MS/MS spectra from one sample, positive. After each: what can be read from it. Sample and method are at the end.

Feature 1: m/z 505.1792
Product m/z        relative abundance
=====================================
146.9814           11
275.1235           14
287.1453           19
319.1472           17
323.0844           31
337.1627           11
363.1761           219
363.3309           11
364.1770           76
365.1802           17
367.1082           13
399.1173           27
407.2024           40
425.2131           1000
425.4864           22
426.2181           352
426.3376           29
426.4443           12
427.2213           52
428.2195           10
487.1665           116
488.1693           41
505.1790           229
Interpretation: Not annotated. RT 5.2 min. Energy setting: 30.

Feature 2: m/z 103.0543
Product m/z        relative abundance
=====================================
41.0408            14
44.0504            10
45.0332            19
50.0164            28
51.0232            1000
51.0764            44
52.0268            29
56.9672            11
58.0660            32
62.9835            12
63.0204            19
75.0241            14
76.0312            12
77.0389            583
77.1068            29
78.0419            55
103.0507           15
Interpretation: Composition C8H7+; not identified further. Another ion of the same compound would help confirm this. (p = 0.91). RT 3.5 min. Energy setting: 30.

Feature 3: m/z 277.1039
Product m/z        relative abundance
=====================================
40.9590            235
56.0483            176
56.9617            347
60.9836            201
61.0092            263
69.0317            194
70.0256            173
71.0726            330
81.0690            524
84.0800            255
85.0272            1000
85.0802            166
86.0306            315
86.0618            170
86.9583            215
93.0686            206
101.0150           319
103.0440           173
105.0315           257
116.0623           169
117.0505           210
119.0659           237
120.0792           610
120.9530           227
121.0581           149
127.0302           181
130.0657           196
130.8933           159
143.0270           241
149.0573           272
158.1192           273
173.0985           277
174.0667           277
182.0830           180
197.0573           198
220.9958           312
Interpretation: No confident match or formula. RT 4.0 min. Energy setting: 30.

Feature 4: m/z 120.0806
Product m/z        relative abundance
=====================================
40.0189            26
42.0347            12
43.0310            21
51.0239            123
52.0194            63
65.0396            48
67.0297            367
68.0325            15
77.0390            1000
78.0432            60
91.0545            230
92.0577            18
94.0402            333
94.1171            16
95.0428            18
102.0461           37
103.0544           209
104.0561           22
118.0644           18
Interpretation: Composition C8H10N+; not identified further. (p = 1.00). RT 3.4 min. Energy setting: 30.

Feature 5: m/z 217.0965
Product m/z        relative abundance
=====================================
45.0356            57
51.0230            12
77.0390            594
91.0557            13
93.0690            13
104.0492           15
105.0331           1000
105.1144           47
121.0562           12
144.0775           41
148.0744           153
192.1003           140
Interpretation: Composition C12H13N2O2+; not identified further. (p = 0.99). RT 4.3 min. Energy setting: 30.

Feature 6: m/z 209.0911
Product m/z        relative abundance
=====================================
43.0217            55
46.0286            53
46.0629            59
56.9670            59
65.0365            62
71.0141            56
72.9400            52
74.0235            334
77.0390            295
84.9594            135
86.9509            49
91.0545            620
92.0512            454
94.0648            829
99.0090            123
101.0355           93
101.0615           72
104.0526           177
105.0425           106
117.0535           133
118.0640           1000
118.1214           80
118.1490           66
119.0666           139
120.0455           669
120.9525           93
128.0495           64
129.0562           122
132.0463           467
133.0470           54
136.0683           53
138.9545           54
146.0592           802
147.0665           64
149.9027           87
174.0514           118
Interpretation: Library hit: Kynurenine; C10H12N2O3; [M+H]+; Nc1ccccc1C(=O)CC(N)C(=O)O. Class: Organooxygen compounds. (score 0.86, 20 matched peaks). RT 3.3 min. Energy setting: 30.

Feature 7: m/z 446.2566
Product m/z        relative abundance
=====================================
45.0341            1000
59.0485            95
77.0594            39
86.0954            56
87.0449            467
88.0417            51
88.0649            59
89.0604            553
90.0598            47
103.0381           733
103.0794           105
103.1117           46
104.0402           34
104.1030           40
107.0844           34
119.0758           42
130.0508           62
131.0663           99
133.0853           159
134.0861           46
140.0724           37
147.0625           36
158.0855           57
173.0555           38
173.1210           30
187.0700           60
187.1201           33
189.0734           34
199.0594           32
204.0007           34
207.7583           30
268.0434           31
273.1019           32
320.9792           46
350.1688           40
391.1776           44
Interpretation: Unassigned. RT 4.4 min. Energy setting: 30.

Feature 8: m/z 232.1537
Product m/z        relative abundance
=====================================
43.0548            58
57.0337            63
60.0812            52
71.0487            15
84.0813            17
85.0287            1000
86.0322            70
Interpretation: C11H21NO4, seen as [M+H]+: CAR 4:0. Branching and the place of the chain on the backbone are not determined. Class: acylcarnitine. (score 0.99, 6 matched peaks). RT 3.9 min. Energy setting: 30.

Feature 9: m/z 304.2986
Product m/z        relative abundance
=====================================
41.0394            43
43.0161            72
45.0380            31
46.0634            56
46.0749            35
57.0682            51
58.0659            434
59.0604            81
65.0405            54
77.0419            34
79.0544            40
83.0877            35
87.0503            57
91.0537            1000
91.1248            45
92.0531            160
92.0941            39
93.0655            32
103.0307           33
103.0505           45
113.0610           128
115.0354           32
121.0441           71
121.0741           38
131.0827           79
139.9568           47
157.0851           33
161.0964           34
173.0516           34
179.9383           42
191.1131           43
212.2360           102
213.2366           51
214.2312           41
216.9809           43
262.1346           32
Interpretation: Composition C21H38N+; not identified further. Likely class: Benzene and substituted derivatives. (p = 0.99). RT 6.2 min. Energy setting: 30.

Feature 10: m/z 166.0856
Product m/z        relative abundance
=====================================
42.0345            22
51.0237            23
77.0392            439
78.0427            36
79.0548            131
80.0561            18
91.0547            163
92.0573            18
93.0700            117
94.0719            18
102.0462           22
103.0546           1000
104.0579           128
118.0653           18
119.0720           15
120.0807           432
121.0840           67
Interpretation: [M+H]+ of Phenylalanine (C9H11NO2); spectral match. OC(=O)C(N)Cc1ccccc1. Belongs to Carboxylic acids and derivatives. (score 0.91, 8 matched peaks). RT 3.4 min. Energy setting: 30.

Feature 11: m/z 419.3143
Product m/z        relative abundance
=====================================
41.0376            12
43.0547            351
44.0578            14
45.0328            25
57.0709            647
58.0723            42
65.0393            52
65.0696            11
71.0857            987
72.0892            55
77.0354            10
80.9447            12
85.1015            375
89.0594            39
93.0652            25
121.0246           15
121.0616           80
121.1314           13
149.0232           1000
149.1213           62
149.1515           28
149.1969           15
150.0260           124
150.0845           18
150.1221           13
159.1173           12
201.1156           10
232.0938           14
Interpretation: [M+H]+, C26H42O4, CC(CCOC(=O)c1ccccc1C(=O)OCCC(C)CC(C)(C)C)CC(C)(C)C, Bis(3,5,5-trimethylhexyl) phthalate [level 2] The spectrum does not separate it from Diisononyl phthalate (CC(C)CCCCCCOC(=O)c1ccccc1C(=O)OCCCCCCC(C)C). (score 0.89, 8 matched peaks). RT 6.2 min. Energy setting: 30.

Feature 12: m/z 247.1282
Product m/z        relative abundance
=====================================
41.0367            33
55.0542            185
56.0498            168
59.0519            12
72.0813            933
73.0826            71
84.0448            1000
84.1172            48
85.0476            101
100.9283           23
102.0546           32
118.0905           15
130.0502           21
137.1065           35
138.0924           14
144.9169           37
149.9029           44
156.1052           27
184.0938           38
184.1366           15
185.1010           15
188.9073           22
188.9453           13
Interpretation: Ion C10H19N2O5+, likely [M+H]+ of C10H18N2O5; structure open. (p = 0.97). RT 3.2 min. Energy setting: 30.
Possible structures for C10H18N2O5 [M+H]+ (probability): 0.29 gamma-glutamylvaline, CC(C)C(NC(=O)CCC(N)C(=O)O)C(=O)O | 0.11 H-glu-val-oh, CC(C)C(NC(=O)C(N)CCC(=O)O)C(=O)O | 0.60 other

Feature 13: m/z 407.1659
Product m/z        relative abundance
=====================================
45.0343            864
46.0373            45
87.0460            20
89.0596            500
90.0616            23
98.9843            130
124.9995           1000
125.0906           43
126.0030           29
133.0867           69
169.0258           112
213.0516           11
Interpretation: Ion C14H32O11P+, likely [M+H]+ of C14H31O11P; structure open. Likely class: Organic phosphoric acids and derivatives. (p = 0.95). RT 3.9 min. Energy setting: 30.
Possible structures for C14H31O11P [M+H]+ (probability): 0.19 O=P(O)(O)OCCOCCOCCOCCOCCOCCOCCO (in silico) | 0.81 other

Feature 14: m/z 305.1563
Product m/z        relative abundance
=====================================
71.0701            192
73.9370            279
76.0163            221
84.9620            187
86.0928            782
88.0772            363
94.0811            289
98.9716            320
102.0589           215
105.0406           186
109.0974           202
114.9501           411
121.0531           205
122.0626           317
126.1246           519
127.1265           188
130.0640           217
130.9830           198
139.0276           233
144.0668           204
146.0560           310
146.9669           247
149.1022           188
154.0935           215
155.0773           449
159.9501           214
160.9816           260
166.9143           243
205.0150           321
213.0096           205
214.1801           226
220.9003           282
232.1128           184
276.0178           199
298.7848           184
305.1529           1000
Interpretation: No confident match or formula. RT 4.2 min. Energy setting: 30.

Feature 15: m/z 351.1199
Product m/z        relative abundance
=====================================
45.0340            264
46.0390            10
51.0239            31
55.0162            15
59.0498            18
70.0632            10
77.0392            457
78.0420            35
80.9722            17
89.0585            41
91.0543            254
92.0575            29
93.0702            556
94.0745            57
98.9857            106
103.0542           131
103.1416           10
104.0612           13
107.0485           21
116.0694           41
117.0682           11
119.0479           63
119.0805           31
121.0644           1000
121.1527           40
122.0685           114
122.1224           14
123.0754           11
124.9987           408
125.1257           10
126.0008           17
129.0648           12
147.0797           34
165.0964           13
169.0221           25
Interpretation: Ion C14H24O8P+, likely [M+H]+ of C14H23O8P; structure open. Likely class: Phenol ethers. (p = 0.93). RT 4.9 min. Energy setting: 30.
Possible structures for C14H23O8P [M+H]+ (probability): 0.21 O=P(O)(O)OCCOCCOCCOCCOc1ccccc1 (in silico) | 0.79 other

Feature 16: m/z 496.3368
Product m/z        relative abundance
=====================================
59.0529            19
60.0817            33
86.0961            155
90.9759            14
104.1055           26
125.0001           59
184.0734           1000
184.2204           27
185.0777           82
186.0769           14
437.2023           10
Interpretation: Composition C24H51NO7P+; not identified further. Likely class: Glycerophospholipids. (p = 1.00). RT 6.9 min. Energy setting: 30.

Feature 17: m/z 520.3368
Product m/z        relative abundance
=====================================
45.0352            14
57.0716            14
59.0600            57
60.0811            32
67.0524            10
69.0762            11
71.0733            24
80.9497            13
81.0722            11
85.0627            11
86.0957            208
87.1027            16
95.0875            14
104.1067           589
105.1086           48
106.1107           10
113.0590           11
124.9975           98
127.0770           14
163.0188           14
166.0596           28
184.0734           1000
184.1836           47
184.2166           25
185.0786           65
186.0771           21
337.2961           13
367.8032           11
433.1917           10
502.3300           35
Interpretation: LPC 18:2, C26H50NO7P, [M+H]+; lysophosphatidylcholine by its class-specific fragments. RT 6.7 min. Energy setting: 30.

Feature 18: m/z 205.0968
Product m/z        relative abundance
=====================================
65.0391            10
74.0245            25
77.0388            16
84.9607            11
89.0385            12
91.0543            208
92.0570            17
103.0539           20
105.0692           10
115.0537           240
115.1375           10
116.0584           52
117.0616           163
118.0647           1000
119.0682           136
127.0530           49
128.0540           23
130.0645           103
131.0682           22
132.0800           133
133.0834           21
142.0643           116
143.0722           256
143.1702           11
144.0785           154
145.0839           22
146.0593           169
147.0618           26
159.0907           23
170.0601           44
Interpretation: Tryptophan, C11H12N2O2, [M+H]+, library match (level 2). SMILES NC(Cc1c[nH]c2ccccc12)C(=O)O. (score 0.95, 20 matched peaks). RT 4.0 min. Energy setting: 30.

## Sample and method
MS platform: Agilent 6530 QTOF
Sample: run type: pooled QC; method: metabolomics, positive mode, reversed phase C18, Agilent 6530 QTOF; chromatography: Reversed phase; Agilent ZORBAX Eclipse Plus C18 (50 x 2.1mm,1.8um); material: Blood (serum)
Dataset: A multi-omic census reveals obesity-associated microRNA miR-let-7 as novel instigator of adipose mitochondrial dysfunction and of intergenerational metabolic decline.
Accession: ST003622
